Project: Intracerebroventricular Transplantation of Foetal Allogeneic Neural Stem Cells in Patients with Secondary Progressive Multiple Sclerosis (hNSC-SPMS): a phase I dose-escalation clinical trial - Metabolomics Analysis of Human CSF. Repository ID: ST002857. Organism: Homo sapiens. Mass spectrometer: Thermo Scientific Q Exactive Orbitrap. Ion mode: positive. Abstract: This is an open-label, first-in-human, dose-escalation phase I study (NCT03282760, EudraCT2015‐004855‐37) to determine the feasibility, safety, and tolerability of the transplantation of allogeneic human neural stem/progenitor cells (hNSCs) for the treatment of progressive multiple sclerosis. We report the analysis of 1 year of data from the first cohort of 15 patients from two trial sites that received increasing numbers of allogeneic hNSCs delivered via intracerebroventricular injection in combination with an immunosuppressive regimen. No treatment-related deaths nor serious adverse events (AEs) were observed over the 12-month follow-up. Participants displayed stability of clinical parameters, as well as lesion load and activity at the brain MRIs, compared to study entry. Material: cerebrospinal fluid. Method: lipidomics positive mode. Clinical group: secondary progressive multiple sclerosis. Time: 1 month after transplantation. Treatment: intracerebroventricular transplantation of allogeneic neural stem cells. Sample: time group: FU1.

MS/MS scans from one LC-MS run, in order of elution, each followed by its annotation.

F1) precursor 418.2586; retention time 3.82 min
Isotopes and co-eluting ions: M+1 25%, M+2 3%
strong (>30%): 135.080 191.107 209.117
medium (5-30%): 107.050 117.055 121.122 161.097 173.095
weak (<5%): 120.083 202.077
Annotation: C24H36NO5+; most likely C24H32O5 as [M+NH4]+. No structure assigned. Likely class: Benzene and substituted derivatives.
Chance of each structure for C24H32O5 [M+NH4]+: CCCOCC(O)COc1ccc(C(C)(C)c2ccc(OCC3CO3)cc2)cc1, p=27% | CC(C)OCC(O)COc1ccc(C(C)(C)c2ccc(OCC3CO3)cc2)cc1 (in silico), p=16% | not listed, p=57%

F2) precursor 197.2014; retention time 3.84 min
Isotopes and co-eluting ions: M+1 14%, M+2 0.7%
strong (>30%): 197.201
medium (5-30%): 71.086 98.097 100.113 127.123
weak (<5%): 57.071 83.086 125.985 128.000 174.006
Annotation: Fragment formulas: 100.113 C6H14N+, 98.097 C6H12N+, 71.086 C5H11+. The ion is C12H25N2+.

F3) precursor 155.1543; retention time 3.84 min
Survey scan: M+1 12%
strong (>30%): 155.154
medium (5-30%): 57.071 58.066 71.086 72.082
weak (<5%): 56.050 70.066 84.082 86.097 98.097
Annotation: C9H19N2+; most likely C9H18N2 as [M+H]+. No structure assigned.

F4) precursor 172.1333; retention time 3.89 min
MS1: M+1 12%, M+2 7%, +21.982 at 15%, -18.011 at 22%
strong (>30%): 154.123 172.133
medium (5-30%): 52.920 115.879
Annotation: The ion is C9H18NO2+.

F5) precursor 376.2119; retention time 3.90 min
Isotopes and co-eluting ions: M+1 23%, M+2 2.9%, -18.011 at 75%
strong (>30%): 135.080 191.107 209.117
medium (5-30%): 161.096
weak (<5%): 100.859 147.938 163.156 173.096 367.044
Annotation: Level 2: Bisphenol A (2,3-dihydroxypropyl) glycidyl ether | C21H26O5 | [M+NH4]+ | CC(C)(c1ccc(OCC(O)CO)cc1)c1ccc(OCC2CO2)cc1

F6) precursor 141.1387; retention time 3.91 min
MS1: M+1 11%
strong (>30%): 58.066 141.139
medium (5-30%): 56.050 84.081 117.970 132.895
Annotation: The ion is C8H17N2+.

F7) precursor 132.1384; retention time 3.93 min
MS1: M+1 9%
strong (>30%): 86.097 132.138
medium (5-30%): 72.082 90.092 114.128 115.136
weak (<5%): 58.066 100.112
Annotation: The ion is C7H18NO+. Likely class: Organonitrogen compounds.

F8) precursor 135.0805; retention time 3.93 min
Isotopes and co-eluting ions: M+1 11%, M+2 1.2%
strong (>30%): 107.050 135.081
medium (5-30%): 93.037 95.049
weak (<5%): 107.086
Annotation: The ion is C9H11O+.
Chance of each structure: 1-phenoxypropan-2-ol, CC(O)COc1ccccc1 as [M+H-H2O]+, p=15% | anol, CC=Cc1ccc(O)cc1 as [M+H]+, p=5% | not listed, p=80%

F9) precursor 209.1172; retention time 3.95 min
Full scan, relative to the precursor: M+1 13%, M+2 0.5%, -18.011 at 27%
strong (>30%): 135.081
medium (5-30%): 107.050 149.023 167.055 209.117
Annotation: Fragments: 135.081 C9H11O+, 107.050 C7H7O+. The ion is C12H17O3+. May be an in-source fragment.

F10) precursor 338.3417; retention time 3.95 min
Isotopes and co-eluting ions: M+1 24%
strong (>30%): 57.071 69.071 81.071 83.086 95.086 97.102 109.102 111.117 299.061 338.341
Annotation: Level 3: C22H43NO | [M+H]+ | FA 22:1 amide or isomer. The chain is known only by its carbons and double bonds.

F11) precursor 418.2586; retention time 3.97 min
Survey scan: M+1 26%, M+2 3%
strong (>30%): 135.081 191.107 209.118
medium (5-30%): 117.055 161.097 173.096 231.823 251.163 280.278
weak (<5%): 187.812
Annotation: Peaks explained: 209.118 C12H17O3+, 191.107 C12H15O2+, 135.081 C9H11O+. C24H36NO5+; most likely C24H32O5 as [M+NH4]+. No structure assigned. Likely class: Benzene and substituted derivatives.
Chance of each structure for C24H32O5 [M+NH4]+: CCCOCC(O)COc1ccc(C(C)(C)c2ccc(OCC3CO3)cc2)cc1, p=27% | CC(C)OCC(O)COc1ccc(C(C)(C)c2ccc(OCC3CO3)cc2)cc1 (in silico), p=16% | not listed, p=57%

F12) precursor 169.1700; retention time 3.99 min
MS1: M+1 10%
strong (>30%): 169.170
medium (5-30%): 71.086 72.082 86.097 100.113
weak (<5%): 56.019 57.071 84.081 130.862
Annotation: The ion is C10H21N2+.

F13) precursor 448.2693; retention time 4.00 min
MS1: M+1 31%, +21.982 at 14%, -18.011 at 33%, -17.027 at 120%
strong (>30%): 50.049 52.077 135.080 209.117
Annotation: Peaks explained: 209.117 C12H17O3+, 135.080 C9H11O+. The ion is C25H38NO6+.
Chance of each structure for C25H34O6 [M+NH4]+: CCCCOCC(=O)COc1ccc(C(C)(C)c2ccc(OCC(O)CO)cc2)cc1, p=15% | not listed, p=85%

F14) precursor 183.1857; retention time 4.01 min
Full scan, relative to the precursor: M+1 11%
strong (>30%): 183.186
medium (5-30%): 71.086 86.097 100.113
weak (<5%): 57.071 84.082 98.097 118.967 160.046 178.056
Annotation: The ion is C11H23N2+.

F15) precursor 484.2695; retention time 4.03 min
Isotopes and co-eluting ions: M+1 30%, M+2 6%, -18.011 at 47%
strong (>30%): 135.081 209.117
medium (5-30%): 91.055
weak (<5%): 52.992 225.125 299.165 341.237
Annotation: Assigned ions: 209.117 C12H17O3+, 135.081 C9H11O+, 91.055 C7H7+. C28H38NO6+; most likely C28H34O6 as [M+NH4]+. No structure assigned. Likely class: Benzene and substituted derivatives.
Chance of each structure for C28H34O6 [M+NH4]+: CC(C)(c1ccc(OCC(O)CO)cc1)c1ccc(OCC(O)COCc2ccccc2)cc1 (in silico), p=22% | not listed, p=78%

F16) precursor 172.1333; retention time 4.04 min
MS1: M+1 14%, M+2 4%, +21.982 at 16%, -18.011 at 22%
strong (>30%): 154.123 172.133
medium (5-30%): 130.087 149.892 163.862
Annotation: Fragment formulas: 154.123 C9H16NO+, 130.087 C6H12NO2+. The ion is C9H18NO2+.

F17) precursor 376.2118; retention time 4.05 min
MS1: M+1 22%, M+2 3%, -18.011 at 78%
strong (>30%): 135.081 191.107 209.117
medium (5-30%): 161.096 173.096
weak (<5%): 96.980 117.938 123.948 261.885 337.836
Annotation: Bisphenol A (2,3-dihydroxypropyl) glycidyl ether, C21H26O5, [M+NH4]+, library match (level 2). SMILES CC(C)(c1ccc(OCC(O)CO)cc1)c1ccc(OCC2CO2)cc1

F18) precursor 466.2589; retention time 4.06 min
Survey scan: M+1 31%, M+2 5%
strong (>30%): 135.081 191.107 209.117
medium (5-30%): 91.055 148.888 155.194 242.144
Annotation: C28H36NO5+; most likely C28H32O5 as [M+NH4]+. No structure assigned.
Chance of each structure for C28H32O5 [M+NH4]+: CC(C)(c1ccc(OCC(O)COCc2ccccc2)cc1)c1ccc(OCC2CO2)cc1 (in silico), p=19% | not listed, p=81%

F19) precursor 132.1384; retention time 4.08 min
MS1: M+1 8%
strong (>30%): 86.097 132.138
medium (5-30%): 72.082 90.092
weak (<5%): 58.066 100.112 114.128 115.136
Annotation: The ion is C7H18NO+. Likely class: Organonitrogen compounds.

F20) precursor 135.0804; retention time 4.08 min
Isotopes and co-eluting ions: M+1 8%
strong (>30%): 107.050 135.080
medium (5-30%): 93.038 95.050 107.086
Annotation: The ion is C9H11O+.
Chance of each structure: 1-phenoxypropan-2-ol, CC(O)COc1ccccc1 as [M+H-H2O]+, p=15% | anol, CC=Cc1ccc(O)cc1 as [M+H]+, p=5% | not listed, p=80%

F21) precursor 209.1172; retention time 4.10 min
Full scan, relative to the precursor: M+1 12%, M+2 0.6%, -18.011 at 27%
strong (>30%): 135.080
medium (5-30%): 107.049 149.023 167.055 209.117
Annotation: The ion is C12H17O3+. May be an in-source fragment.

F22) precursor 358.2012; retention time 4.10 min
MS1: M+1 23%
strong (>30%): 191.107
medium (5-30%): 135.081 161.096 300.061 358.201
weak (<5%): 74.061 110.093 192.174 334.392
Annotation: Peaks explained: 191.107 C12H15O2+, 161.096 C11H13O+. The ion is C21H28NO4+. Likely class: Benzene and substituted derivatives.

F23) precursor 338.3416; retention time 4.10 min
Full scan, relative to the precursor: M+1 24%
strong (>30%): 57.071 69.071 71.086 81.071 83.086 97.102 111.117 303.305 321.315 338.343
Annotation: [M+H]+ of FA 22:1 amide, C22H43NO; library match, given at the level the spectrum supports. Belongs to fatty acid amide.

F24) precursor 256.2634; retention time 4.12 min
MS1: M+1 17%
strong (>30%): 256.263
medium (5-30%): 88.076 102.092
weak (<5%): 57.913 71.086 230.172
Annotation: Fragments: 102.092 C5H12NO+, 88.076 C4H10NO+. The ion is C16H34NO+.
Chance of each structure for C16H33NO [M+H]+: 4-Dodecylmorpholine, CCCCCCCCCCCCN1CCOCC1, p=42% | Palmitamide, CCCCCCCCCCCCCCCC(N)=O, p=11% | not listed, p=47%

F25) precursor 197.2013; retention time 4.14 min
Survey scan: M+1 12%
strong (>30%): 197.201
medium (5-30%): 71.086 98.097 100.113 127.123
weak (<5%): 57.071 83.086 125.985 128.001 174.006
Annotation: Assigned ions: 100.113 C6H14N+, 98.097 C6H12N+, 71.086 C5H11+. The ion is C12H25N2+.

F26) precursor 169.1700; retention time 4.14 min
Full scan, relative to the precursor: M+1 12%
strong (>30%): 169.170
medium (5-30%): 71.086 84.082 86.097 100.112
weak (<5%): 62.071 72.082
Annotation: The ion is C10H21N2+.

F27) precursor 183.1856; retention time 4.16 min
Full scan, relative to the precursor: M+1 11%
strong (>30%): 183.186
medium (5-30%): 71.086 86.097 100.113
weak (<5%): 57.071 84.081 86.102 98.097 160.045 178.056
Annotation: The ion is C11H23N2+.

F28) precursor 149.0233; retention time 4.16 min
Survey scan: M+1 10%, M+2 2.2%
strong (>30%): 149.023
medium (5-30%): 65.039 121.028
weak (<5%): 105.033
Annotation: The ion is C8H5O3+. May be an in-source fragment.

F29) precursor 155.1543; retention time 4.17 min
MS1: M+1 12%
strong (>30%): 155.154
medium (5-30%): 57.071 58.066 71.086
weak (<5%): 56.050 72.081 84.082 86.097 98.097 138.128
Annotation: C9H19N2+; most likely C9H18N2 as [M+H]+. No structure assigned.

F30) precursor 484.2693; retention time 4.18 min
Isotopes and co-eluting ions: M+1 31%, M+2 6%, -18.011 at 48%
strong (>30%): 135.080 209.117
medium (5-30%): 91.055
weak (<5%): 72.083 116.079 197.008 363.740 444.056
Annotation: C28H38NO6+; most likely C28H34O6 as [M+NH4]+. No structure assigned.
Chance of each structure for C28H34O6 [M+NH4]+: CC(C)(c1ccc(OCC(O)CO)cc1)c1ccc(OCC(O)COCc2ccccc2)cc1 (in silico), p=22% | not listed, p=78%

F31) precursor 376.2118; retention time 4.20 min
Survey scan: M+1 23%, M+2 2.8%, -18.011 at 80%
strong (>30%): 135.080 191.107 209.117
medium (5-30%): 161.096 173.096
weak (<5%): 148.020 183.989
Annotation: C21H26O5, seen as [M+NH4]+. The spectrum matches Bisphenol A (2,3-dihydroxypropyl) glycidyl ether, CC(C)(c1ccc(OCC(O)CO)cc1)c1ccc(OCC2CO2)cc1 (MSI level 2). A positional isomer or stereoisomer could give the same spectrum.

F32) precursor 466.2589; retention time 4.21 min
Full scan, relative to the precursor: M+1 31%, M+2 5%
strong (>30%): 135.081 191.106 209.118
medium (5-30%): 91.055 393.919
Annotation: C28H36NO5+; most likely C28H32O5 as [M+NH4]+. No structure assigned.
Chance of each structure for C28H32O5 [M+NH4]+: CC(C)(c1ccc(OCC(O)COCc2ccccc2)cc1)c1ccc(OCC2CO2)cc1 (in silico), p=19% | not listed, p=81%

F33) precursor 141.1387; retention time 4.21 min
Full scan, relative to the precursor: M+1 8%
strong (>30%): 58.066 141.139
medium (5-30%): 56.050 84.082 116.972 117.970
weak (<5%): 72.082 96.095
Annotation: Fragment formulas: 84.082 C5H10N+, 58.066 C3H8N+, 56.050 C3H6N+. The ion is C8H17N2+.

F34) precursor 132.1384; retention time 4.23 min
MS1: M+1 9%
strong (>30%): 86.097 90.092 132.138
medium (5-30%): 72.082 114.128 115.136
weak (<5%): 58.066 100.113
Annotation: The ion is C7H18NO+. Likely class: Organonitrogen compounds.

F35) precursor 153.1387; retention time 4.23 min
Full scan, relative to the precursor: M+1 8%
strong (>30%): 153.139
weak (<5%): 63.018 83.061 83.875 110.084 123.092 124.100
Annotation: Fragment formulas: 123.092 C7H11N2+, 83.061 C4H7N2+. The ion is C9H17N2+. Likely class: Azoles.

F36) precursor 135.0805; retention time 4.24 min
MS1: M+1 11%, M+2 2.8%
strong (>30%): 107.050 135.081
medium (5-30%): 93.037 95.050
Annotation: The ion is C9H11O+.
Chance of each structure: 1-phenoxypropan-2-ol, CC(O)COc1ccccc1 as [M+H-H2O]+, p=15% | anol, CC=Cc1ccc(O)cc1 as [M+H]+, p=5% | not listed, p=80%

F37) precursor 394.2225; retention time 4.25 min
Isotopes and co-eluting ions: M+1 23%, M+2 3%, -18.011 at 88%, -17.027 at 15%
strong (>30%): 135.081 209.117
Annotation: Best structure, with high confidence: Bisphenol A bis(2,3-dihydroxypropyl) ether, CC(C)(c1ccc(OCC(O)CO)cc1)c1ccc(OCC(O)CO)cc1 (C21H28O6, [M+NH4]+). Likely class: Benzene and substituted derivatives.
Chance of each structure for C21H28O6 [M+NH4]+: Bisphenol A bis(2,3-dihydroxypropyl) ether, CC(C)(c1ccc(OCC(O)CO)cc1)c1ccc(OCC(O)CO)cc1, p=93% | not listed, p=7%

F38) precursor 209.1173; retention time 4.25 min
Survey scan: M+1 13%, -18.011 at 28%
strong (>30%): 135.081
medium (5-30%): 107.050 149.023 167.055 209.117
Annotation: Peaks explained: 135.081 C9H11O+, 107.050 C7H7O+. The ion is C12H17O3+. May be an in-source fragment.
